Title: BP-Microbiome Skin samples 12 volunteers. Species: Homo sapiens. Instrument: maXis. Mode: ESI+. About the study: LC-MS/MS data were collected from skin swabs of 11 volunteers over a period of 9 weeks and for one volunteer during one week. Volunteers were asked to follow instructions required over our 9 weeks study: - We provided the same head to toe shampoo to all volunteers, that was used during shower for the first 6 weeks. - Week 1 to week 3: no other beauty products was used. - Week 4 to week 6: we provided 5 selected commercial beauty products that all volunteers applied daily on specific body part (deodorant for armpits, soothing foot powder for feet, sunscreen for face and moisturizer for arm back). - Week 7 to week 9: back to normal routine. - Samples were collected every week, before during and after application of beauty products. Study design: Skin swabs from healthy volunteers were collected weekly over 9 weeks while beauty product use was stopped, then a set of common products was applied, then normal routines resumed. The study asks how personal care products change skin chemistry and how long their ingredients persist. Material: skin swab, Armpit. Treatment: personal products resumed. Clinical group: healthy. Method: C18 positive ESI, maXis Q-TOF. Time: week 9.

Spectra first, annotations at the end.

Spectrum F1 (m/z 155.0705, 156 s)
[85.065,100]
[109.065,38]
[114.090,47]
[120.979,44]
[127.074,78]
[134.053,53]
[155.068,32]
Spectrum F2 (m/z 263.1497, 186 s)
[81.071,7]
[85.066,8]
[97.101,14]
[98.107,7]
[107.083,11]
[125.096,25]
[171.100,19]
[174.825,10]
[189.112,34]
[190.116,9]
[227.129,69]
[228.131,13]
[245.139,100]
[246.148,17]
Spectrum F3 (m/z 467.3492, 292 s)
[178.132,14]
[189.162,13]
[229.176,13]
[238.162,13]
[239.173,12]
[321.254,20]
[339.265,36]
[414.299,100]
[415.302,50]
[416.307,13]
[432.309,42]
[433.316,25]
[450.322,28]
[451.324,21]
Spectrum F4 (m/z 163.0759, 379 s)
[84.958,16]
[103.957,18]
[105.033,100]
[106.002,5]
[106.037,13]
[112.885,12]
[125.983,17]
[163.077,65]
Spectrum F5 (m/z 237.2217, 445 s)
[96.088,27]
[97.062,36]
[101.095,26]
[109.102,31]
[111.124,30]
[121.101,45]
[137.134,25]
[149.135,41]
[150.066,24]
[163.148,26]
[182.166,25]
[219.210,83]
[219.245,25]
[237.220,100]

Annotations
F1 (155.0705): The ion is C8H11O3+.
Possible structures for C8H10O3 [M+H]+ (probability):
3-acetylhex-3-ene-2,5-dione, CC(=O)C=C(C(C)=O)C(C)=O 0.10
3-but-1-enyloxolane-2,5-dione, CCC=CC1CC(=O)OC1=O 0.08
4-acetyl-5-oxohex-3-enal, CC(=O)C(=CCC=O)C(C)=O 0.06
3-but-1-en-2-yloxolane-2,5-dione, C=C(CC)C1CC(=O)OC1=O 0.04
none of these 0.72
F2 (263.1497): Likely formula C12H22O6 ([M+H]+, ion C12H23O6+). Class: Hydroxy acids and derivatives.
F3 (467.3492): [M+NH4]+ of C26H43NO5: Glycoursodeoxycholic acid, CC(CCC(=O)NCC(=O)O)C1CCC2C3C(O)CC4CC(O)CCC4(C)C3CCC12C, or an isomer much like it. Class: Steroids and steroid derivatives.
Possible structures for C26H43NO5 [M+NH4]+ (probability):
glycodeoxycholic acid, CC(CCC(=O)NCC(=O)O)C1CCC2C3CCC4CC(O)CCC4(C)C3CC(O)C12C 0.30
Glycohyodeoxycholic acid, CC(CCC(=O)NCC(=O)O)C1CCC2C3CC(O)C4CC(O)CCC4(C)C3CCC12C 0.07
Glycoursodeoxycholic acid, CC(CCC(=O)NCC(=O)O)C1CCC2C3C(O)CC4CC(O)CCC4(C)C3CCC12C 0.05
none of these 0.58
F4 (163.0759): Likely formula C10H10O2 ([M+H]+, ion C10H11O2+).
Possible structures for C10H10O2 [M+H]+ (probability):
Benzoylacetone, CC(=O)CC(=O)c1ccccc1 0.27
1-(7-methoxycyclohepta-1,3,4,6-tetraen-1-yl)ethanone, COC1=CC=C=CC=C1C(C)=O 0.12
Allyl benzoate, C=CCOC(=O)c1ccccc1 0.07
none of these 0.54
F5 (237.2217): The ion is C16H29O+.
Possible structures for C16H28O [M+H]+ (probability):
Ambroxide, CC1(C)CCCC2(C)C1CCC1(C)OCCC12 0.12
Isobornyl cyclohexanol, CC1C2CC(CC2C2CCCC(O)C2)C1(C)C 0.03
none of these 0.85
